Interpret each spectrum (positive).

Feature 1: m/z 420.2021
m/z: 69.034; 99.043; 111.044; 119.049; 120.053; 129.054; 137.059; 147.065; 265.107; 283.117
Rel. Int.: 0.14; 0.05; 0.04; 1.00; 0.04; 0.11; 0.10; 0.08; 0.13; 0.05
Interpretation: Ion C22H30NO7+, likely [M+NH4]+ of C22H26O7; structure open. Class: Benzene and substituted derivatives. Estimated probability 0.98.
Annotated peaks: 69.034 = C4H5O+; 99.043 = C5H7O2+; 111.044 = C6H7O2+; 119.049 = C8H7O+; 129.054 = C6H9O3+; 137.059 = C8H9O2+; 147.065 = C6H11O4+; 265.107 = C14H17O5+; 283.117 = C14H19O6+

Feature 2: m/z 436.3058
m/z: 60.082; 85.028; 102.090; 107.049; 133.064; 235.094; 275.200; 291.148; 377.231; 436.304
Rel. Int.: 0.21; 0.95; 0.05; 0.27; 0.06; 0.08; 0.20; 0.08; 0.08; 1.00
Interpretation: Level 3: CAR 18:4;O | C25H41NO5 | [M+H]+.
Annotated peaks: 85.028 = C4H5O2+; 107.049 = C7H7O+; 133.064 = C9H9O+; 275.200 = C18H27O2+; 377.231 = C22H33O5+ (loss of C3H9N); 436.304 = precursor

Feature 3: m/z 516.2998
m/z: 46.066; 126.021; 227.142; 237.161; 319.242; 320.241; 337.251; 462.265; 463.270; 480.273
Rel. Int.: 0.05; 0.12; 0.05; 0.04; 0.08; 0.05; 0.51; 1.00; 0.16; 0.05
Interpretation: Tentative: Taurocholic acid (C26H45NO7S, [M+H]+), CC(CCC(=O)NCCS(=O)(=O)O)C1CCC2C3C(O)CC4CC(O)CCC4(C)C3CC(O)C12C, or a close isomer. (Lipids and lipid-like molecules / Steroids and steroid derivatives). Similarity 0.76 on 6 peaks.
Annotated peaks: 126.021 = C2H8NO3S+; 227.142 = C16H19O+; 319.242 = C24H31+; 337.251 = C24H33O+; 462.265 = C26H40NO4S+ (loss of 3 H2O)

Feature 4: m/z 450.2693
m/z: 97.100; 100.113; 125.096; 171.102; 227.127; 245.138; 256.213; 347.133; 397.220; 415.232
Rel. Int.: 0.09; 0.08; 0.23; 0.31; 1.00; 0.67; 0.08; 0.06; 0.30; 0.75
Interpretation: Best ion formula, uncertain: C21H40NO9+.
Annotated peaks: 125.096 = C8H13O+; 171.102 = C9H15O3+; 227.127 = C12H19O4+; 245.138 = C12H21O5+; 397.220 = C21H33O7+ (loss of 2 H2O + NH3); 415.232 = C21H35O8+ (loss of H2O + NH3)

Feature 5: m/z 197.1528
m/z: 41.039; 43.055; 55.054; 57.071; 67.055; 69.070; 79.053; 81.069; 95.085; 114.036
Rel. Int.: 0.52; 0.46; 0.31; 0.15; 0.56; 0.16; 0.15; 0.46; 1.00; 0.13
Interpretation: Ion formula C12H21O2+; adduct and structure open. Estimated probability 0.99.
Annotated peaks: 41.039 = C3H5+; 43.055 = C3H7+; 55.054 = C4H7+; 67.055 = C5H7+; 69.070 = C5H9+; 81.069 = C6H9+; 95.085 = C7H11+

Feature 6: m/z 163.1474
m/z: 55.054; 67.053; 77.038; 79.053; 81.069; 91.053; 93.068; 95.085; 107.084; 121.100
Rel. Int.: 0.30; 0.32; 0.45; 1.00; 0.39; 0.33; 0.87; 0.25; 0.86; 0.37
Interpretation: Ion formula C12H19+; adduct and structure open. Estimated probability 0.99.
Annotated peaks: 55.054 = C4H7+; 77.038 = C6H5+ (loss of C6H14); 79.053 = C6H7+ (loss of C6H12); 81.069 = C6H9+ (loss of C6H10); 95.085 = C7H11+ (loss of C5H8); 121.100 = C9H13+ (loss of C3H6)

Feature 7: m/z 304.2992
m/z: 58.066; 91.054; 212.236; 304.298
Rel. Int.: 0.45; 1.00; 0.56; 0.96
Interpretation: Benzododecinium, CCCCCCCCCCCC[N+](C)(C)Cc1ccccc1 or a close isomer (C21H38N, [M]+). Class: Benzene and substituted derivatives. Estimated probability 0.96.
Annotated peaks: 58.066 = C3H8N+; 91.054 = C7H7+; 212.236 = C14H30N+ (loss of C7H8); 304.298 = precursor
Candidates for C21H38N [M]+, with the chance of each: 96% Benzododecinium, CCCCCCCCCCCC[N+](C)(C)Cc1ccccc1; 4% something else

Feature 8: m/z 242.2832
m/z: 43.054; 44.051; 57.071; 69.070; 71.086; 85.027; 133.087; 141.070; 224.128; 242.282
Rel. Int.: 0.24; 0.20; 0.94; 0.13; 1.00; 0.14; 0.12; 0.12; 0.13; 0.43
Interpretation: Ion formula C16H36N+; adduct and structure open. Class: Organonitrogen compounds. Estimated probability 0.95.
Annotated peaks: 43.054 = C3H7+; 57.071 = C4H9+; 69.070 = C5H9+; 71.086 = C5H11+; 242.282 = precursor

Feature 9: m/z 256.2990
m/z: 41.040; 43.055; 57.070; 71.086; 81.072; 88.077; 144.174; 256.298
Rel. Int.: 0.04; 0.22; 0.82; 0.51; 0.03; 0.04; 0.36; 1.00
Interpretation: Ion formula C17H38N+; adduct and structure open. Class: Organonitrogen compounds. Estimated probability 0.99.
Annotated peaks: 43.055 = C3H7+; 57.070 = C4H9+; 71.086 = C5H11+; 144.174 = C9H22N+; 256.298 = precursor

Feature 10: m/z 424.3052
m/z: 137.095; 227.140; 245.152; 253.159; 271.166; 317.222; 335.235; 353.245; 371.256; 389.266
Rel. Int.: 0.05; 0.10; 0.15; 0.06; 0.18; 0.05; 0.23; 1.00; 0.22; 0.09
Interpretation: Ion C24H42NO5+, likely [M+NH4]+ of C24H38O5; structure open. Class: Steroids and steroid derivatives. Estimated probability 0.95.
Annotated peaks: 137.095 = C9H13O+; 335.235 = C24H31O+ (loss of H11NO4); 353.245 = C24H33O2+ (loss of H9NO3); 371.256 = C24H35O3+ (loss of 2 H2O + NH3); 389.266 = C24H37O4+ (loss of H2O + NH3)
Candidates for C24H38O5 [M+NH4]+, with the chance of each: 35% 7-Ketodeoxycholic acid, CC(CCC(=O)O)C1CCC2C3C(=O)CC4CC(O)CCC4(C)C3CC(O)C12C; 18% 3beta,7alpha,12alpha-Trihydroxychol-5-en-24-oic Acid, CC(CCC(=O)O)C1CCC2C3C(O)C=C4CC(O)CCC4(C)C3CC(O)C12C; 4% 3-Dehydrocholic acid, CC(CCC(=O)O)C1CCC2C3C(O)CC4CC(=O)CCC4(C)C3CC(O)C12C; 43% something else

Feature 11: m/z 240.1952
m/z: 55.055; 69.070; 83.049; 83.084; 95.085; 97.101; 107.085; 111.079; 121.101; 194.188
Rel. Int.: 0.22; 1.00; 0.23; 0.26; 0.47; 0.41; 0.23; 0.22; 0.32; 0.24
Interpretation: Ion formula C14H26NO2+; adduct and structure open. Estimated probability 0.97.
Annotated peaks: 69.070 = C5H9+; 83.049 = C5H7O+; 95.085 = C7H11+; 97.101 = C7H13+; 107.085 = C8H11+; 121.101 = C9H13+

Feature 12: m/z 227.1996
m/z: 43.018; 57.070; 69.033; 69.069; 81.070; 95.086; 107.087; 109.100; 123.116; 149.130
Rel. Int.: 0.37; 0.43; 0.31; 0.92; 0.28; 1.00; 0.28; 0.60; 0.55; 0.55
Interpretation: Ion formula C14H27O2+; adduct and structure open. Estimated probability 0.95.
Annotated peaks: 43.018 = C2H3O+; 57.070 = C4H9+; 69.033 = C4H5O+; 69.069 = C5H9+; 81.070 = C6H9+; 95.086 = C7H11+; 123.116 = C9H15+

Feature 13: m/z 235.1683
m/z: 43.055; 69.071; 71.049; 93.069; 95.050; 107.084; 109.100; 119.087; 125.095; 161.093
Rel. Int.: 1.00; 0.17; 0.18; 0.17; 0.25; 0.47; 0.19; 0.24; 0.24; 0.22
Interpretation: Ion formula C15H23O2+; adduct and structure open. Estimated probability 0.94.
Annotated peaks: 43.055 = C3H7+; 69.071 = C5H9+; 71.049 = C4H7O+; 93.069 = C7H9+; 107.084 = C8H11+; 109.100 = C8H13+; 125.095 = C8H13O+

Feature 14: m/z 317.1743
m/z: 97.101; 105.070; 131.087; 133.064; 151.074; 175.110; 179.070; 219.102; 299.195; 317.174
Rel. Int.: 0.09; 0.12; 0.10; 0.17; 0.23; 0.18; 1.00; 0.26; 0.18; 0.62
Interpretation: Ion formula C19H25O4+; adduct and structure open. Estimated probability 0.94.
Annotated peaks: 97.101 = C7H13+; 105.070 = C8H9+; 133.064 = C9H9O+; 179.070 = C10H11O3+; 219.102 = C13H15O3+ (loss of C6H10O); 317.174 = precursor

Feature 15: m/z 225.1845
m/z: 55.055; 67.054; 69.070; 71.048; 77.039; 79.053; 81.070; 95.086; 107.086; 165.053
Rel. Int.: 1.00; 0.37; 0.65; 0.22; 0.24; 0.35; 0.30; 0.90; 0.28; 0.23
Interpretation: Ion formula C14H25O2+; adduct and structure open. Estimated probability 1.00.
Annotated peaks: 55.055 = C4H7+; 67.054 = C5H7+; 69.070 = C5H9+; 71.048 = C4H7O+; 77.039 = C6H5+; 79.053 = C6H7+; 81.070 = C6H9+; 95.086 = C7H11+; 107.086 = C8H11+

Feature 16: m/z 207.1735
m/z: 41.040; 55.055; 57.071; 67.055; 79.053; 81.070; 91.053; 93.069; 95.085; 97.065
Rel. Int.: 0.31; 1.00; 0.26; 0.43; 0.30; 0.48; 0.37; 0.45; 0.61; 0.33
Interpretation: Ion formula C14H23O+; adduct and structure open. Estimated probability 0.97.
Annotated peaks: 55.055 = C4H7+; 67.055 = C5H7+; 81.070 = C6H9+; 91.053 = C7H7+; 93.069 = C7H9+; 95.085 = C7H11+; 97.065 = C6H9O+
Candidates for C14H22O [M+H]+, with the chance of each: 20% Carylophyllene Oxide, C=C1CC2OC2(C)CCC2C1CC2(C)C; 4% delta-Methylionone, CC(=O)C(C)=CC1=C(C)CCCC1(C)C; 4% C=C1CCC(=O)CCCC2C1CC2(C)C; 72% something else

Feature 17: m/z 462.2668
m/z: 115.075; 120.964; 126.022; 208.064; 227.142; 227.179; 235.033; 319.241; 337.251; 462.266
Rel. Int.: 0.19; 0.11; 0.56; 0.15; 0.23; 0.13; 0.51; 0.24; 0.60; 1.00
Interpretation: Ion formula C26H40NO4S+; adduct and structure open. Class: Steroids and steroid derivatives. May be an in-source fragment. Estimated probability 0.96.
Annotated peaks: 115.075 = C6H11O2+; 126.022 = C2H8NO3S+; 208.064 = C7H14NO4S+; 227.142 = C16H19O+; 227.179 = C17H23+; 319.241 = C24H31+; 337.251 = C24H33O+; 462.266 = precursor

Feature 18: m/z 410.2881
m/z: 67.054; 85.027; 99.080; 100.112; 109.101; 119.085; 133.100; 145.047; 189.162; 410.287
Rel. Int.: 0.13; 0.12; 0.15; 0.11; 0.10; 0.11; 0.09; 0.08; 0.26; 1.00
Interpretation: Lipid: CAR 16:3;O (C23H39NO5, [M+H]+).
Annotated peaks: 67.054 = C5H7+; 85.027 = C4H5O2+; 99.080 = C6H11O+; 100.112 = C6H14N+; 109.101 = C8H13+; 119.085 = C9H11+; 133.100 = C10H13+; 410.287 = precursor

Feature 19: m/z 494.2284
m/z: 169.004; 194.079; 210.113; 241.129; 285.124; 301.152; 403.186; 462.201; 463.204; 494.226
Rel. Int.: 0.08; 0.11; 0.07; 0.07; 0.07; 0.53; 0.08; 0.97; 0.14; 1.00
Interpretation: Ion formula C27H32N3O6+; adduct and structure open. Class: Tetrapyrroles and derivatives. Estimated probability 0.92.
Annotated peaks: 210.113 = C11H16NO3+; 285.124 = C16H17N2O3+; 301.152 = C14H23NO6+•; 403.186 = C21H27N2O6+ (loss of C6H5N); 462.201 = C26H28N3O5+ (loss of CH4O); 494.226 = precursor

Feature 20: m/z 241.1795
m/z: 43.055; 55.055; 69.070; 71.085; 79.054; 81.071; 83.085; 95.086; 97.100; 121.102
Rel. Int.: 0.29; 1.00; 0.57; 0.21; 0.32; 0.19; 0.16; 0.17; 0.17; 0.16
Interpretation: Ion formula C14H25O3+; adduct and structure open. Estimated probability 0.99.
Annotated peaks: 43.055 = C3H7+; 55.055 = C4H7+; 69.070 = C5H9+; 71.085 = C5H11+; 79.054 = C6H7+; 81.071 = C6H9+; 83.085 = C6H11+; 95.086 = C7H11+; 97.100 = C7H13+; 121.102 = C9H13+

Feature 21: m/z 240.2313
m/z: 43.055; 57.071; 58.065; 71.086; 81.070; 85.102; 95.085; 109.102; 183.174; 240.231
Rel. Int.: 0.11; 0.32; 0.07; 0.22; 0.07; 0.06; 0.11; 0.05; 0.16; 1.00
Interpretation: Ion formula C15H30NO+; adduct and structure open. Estimated probability 1.00.
Annotated peaks: 43.055 = C3H7+; 57.071 = C4H9+; 58.065 = C3H8N+; 71.086 = C5H11+; 81.070 = C6H9+; 85.102 = C6H13+; 95.085 = C7H11+; 109.102 = C8H13+; 183.174 = C12H23O+ (loss of C3H7N); 240.231 = precursor
Candidates for C15H31NO2 [M+H-H2O]+, with the chance of each: 15% Lauric isopropanolamide, CCCCCCCCCCCC(=O)NCC(C)O; 8% N-(3-hydroxypropyl)dodecanamide, CCCCCCCCCCCC(=O)NCCCO; 77% something else

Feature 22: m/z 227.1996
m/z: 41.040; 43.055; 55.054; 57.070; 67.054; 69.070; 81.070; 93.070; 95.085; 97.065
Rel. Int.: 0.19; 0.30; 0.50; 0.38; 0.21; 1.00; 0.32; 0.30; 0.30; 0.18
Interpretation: Ion formula C14H27O2+; adduct and structure open. Class: Fatty Acyls. Estimated probability 1.00.
Annotated peaks: 43.055 = C3H7+; 55.054 = C4H7+; 57.070 = C4H9+; 67.054 = C5H7+; 69.070 = C5H9+; 81.070 = C6H9+; 93.070 = C7H9+; 95.085 = C7H11+; 97.065 = C6H9O+

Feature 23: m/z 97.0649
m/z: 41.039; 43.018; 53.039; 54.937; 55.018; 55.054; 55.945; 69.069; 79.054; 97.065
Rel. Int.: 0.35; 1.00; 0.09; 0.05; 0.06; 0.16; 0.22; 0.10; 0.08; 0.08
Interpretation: Ion formula C6H9O+; adduct and structure open. Estimated probability 0.95.
Annotated peaks: 41.039 = C3H5+ (loss of C3H4O); 43.018 = C2H3O+ (loss of C4H6); 53.039 = C4H5+ (loss of C2H4O); 55.018 = C3H3O+ (loss of C3H6); 55.054 = C4H7+ (loss of C2H2O); 69.069 = C5H9+ (loss of CO); 79.054 = C6H7+ (loss of H2O); 97.065 = precursor

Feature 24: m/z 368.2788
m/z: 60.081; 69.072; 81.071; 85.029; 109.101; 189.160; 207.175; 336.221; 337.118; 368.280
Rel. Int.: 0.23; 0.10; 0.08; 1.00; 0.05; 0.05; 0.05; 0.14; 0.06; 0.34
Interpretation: Ion formula C21H38NO4+; adduct and structure open. Class: Fatty Acyls. Estimated probability 0.98.
Annotated peaks: 60.081 = C3H10N+; 85.029 = C4H5O2+; 109.101 = C8H13+; 207.175 = C14H23O+; 368.280 = precursor

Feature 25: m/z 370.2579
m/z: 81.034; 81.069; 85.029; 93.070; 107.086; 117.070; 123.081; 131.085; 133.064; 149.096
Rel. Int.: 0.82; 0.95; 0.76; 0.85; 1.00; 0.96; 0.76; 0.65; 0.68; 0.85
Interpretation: Ion C20H36NO5+, likely [M+NH4]+ of C20H32O5; structure open. Estimated probability 0.92.
Annotated peaks: 81.034 = C5H5O+; 81.069 = C6H9+; 85.029 = C4H5O2+; 93.070 = C7H9+; 107.086 = C8H11+; 117.070 = C9H9+; 123.081 = C8H11O+; 131.085 = C10H11+; 133.064 = C9H9O+; 149.096 = C10H13O+
Candidates for C20H32O5 [M+NH4]+, with the chance of each: 11% PGI2, CCCCCC(O)C=CC1C(O)CC2OC(=CCCCC(=O)O)CC21; 7% Thromboxane A2, CCCCCC(O)C=CC1OC2CC(O2)C1CC=CCCCC(=O)O; 82% something else

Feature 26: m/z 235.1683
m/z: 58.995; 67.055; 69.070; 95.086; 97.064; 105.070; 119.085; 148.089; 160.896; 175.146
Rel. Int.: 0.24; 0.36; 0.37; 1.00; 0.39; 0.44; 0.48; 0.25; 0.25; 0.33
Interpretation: Ion formula C15H23O2+; adduct and structure open. Estimated probability 0.99.
Annotated peaks: 67.055 = C5H7+; 69.070 = C5H9+; 95.086 = C7H11+; 97.064 = C6H9O+; 105.070 = C8H9+; 119.085 = C9H11+; 148.089 = C10H12O+•
Candidates for C15H22O2 [M+H]+, with the chance of each: 25% Polygodial, CC1(C)CCCC2(C)C(C=O)C(C=O)=CCC12; 7% Procurcumenol, CC1=CC(=O)C(=C(C)C)CC2C1CCC2(C)O; 6% Cinnamolide, CC1(C)CCCC2(C)C3COC(=O)C3=CCC12; 62% something else

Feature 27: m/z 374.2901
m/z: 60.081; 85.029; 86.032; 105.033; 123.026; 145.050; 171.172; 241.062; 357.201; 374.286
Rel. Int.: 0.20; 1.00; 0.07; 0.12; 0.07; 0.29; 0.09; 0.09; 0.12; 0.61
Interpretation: Lipid: CAR 13:0;O (C20H39NO5, [M+H]+). Only the carbons, unsaturation and extra oxygens of the chain are known.
Annotated peaks: 60.081 = C3H10N+; 85.029 = C4H5O2+; 105.033 = C7H5O+; 145.050 = C6H9O4+; 374.286 = precursor

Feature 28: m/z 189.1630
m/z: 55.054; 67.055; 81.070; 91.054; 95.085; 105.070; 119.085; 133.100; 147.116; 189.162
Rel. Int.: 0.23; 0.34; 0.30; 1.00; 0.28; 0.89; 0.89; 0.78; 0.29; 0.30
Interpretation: Ion formula C14H21+; adduct and structure open. Estimated probability 1.00.
Annotated peaks: 55.054 = C4H7+; 67.055 = C5H7+; 81.070 = C6H9+; 91.054 = C7H7+ (loss of C7H14); 95.085 = C7H11+ (loss of C7H10); 105.070 = C8H9+ (loss of C6H12); 119.085 = C9H11+ (loss of C5H10); 133.100 = C10H13+ (loss of C4H8); 147.116 = C11H15+ (loss of C3H6); 189.162 = precursor
Candidates for C14H22O [M+H-H2O]+, with the chance of each: 5% C=CC=CC=CC=CC(O)CCCCC (in silico); 95% something else

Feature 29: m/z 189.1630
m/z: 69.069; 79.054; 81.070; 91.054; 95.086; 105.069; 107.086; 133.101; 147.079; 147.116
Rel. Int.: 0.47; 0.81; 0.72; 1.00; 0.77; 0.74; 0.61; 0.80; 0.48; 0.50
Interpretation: Ion formula C14H21+; adduct and structure open. Estimated probability 1.00.
Annotated peaks: 69.069 = C5H9+; 79.054 = C6H7+; 81.070 = C6H9+; 91.054 = C7H7+ (loss of C7H14); 105.069 = C8H9+ (loss of C6H12); 133.101 = C10H13+ (loss of C4H8); 147.116 = C11H15+ (loss of C3H6)

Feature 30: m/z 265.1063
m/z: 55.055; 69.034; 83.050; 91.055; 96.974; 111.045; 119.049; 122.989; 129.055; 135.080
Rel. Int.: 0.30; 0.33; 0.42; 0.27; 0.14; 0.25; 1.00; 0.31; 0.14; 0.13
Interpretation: Ion formula C14H17O5+; adduct and structure open. Estimated probability 0.97.
Annotated peaks: 55.055 = C4H7+; 83.050 = C5H7O+; 91.055 = C7H7+; 111.045 = C6H7O2+; 119.049 = C8H7O+; 129.055 = C6H9O3+; 135.080 = C9H11O+

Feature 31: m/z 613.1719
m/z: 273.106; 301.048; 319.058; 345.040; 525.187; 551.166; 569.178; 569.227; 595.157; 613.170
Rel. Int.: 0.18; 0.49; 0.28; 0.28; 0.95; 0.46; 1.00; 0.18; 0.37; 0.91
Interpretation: No confident match or formula.

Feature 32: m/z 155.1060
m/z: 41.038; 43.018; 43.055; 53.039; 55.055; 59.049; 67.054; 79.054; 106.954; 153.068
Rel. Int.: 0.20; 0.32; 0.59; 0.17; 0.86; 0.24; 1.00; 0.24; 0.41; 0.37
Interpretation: Ion formula C9H15O2+; adduct and structure open. Estimated probability 0.90.
Annotated peaks: 41.038 = C3H5+; 43.018 = C2H3O+; 43.055 = C3H7+; 53.039 = C4H5+; 55.055 = C4H7+; 59.049 = C3H7O+ (loss of C6H8O); 67.054 = C5H7+ (loss of C4H8O2); 79.054 = C6H7+ (loss of C3H8O2)

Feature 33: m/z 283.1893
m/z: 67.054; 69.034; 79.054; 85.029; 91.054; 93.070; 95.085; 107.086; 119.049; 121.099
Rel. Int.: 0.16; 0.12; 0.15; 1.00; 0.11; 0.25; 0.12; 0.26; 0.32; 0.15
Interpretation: Ion formula C16H27O4+; adduct and structure open. Estimated probability 0.92.
Annotated peaks: 67.054 = C5H7+; 79.054 = C6H7+; 85.029 = C4H5O2+; 91.054 = C7H7+; 93.070 = C7H9+; 95.085 = C7H11+; 107.086 = C8H11+; 119.049 = C8H7O+

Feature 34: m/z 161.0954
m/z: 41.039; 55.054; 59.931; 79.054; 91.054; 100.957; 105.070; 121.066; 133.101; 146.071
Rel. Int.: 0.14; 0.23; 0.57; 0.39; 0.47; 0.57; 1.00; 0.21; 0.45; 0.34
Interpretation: Ion formula C11H13O+; adduct and structure open. Estimated probability 1.00.
Annotated peaks: 41.039 = C3H5+; 55.054 = C4H7+; 79.054 = C6H7+ (loss of C5H6O); 91.054 = C7H7+ (loss of C4H6O); 105.070 = C8H9+ (loss of C3H4O); 121.066 = C8H9O+ (loss of C3H4); 133.101 = C10H13+ (loss of CO)

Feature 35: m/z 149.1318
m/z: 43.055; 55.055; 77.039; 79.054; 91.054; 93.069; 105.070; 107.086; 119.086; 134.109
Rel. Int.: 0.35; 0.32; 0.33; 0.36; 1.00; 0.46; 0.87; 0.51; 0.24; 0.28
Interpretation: Ion formula C11H17+; adduct and structure open. Estimated probability 1.00.
Annotated peaks: 43.055 = C3H7+; 55.055 = C4H7+ (loss of C7H10); 77.039 = C6H5+ (loss of C5H12); 79.054 = C6H7+ (loss of C5H10); 91.054 = C7H7+ (loss of C4H10); 93.069 = C7H9+ (loss of C4H8); 105.070 = C8H9+ (loss of C3H8); 107.086 = C8H11+ (loss of C3H6); 119.086 = C9H11+ (loss of C2H6); 134.109 = C10H14+•

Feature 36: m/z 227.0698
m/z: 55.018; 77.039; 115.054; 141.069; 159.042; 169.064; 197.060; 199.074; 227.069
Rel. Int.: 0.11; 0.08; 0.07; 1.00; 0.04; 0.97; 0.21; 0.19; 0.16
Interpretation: Ion formula C14H11O3+; adduct and structure open. Estimated probability 0.99.
Annotated peaks: 55.018 = C3H3O+; 77.039 = C6H5+; 115.054 = C9H7+; 141.069 = C11H9+ (loss of C3H2O3); 169.064 = C12H9O+ (loss of C2H2O2); 197.060 = C13H9O2+ (loss of CH2O); 199.074 = C13H11O2+ (loss of CO); 227.069 = precursor

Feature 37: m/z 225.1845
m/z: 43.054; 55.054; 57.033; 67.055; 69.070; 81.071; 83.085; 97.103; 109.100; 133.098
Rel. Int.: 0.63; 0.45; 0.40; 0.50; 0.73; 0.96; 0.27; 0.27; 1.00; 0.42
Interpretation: Ion formula C14H25O2+; adduct and structure open. Estimated probability 0.97.
Annotated peaks: 43.054 = C3H7+; 55.054 = C4H7+; 57.033 = C3H5O+; 67.055 = C5H7+; 69.070 = C5H9+; 83.085 = C6H11+; 109.100 = C8H13+

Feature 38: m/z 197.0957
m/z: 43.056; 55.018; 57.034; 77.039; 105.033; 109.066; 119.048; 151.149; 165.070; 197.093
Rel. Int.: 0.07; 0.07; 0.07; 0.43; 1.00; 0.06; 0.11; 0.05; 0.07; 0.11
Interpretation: Ion C14H13O+, likely [M+H]+ of C14H12O; structure open. Estimated probability 0.93.
Annotated peaks: 55.018 = C3H3O+; 57.034 = C3H5O+; 77.039 = C6H5+; 105.033 = C7H5O+ (loss of C7H8); 119.048 = C8H7O+ (loss of C6H6); 165.070 = C13H9+ (loss of CH4O)
Candidates for C14H12O [M+H]+, with the chance of each: 24% stilbene oxide, c1ccc(C2OC2c2ccccc2)cc1; 7% 1,2-Diphenylethanone, O=C(Cc1ccccc1)c1ccccc1; 4% (1-ethenylcyclopenta-2,4-dien-1-yl)-phenylmethanone, C=CC1(C(=O)c2ccccc2)C=CC=C1; 65% something else

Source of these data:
Organism: Homo sapiens
MS platform: 6545 Q-TOF LC/MS
Data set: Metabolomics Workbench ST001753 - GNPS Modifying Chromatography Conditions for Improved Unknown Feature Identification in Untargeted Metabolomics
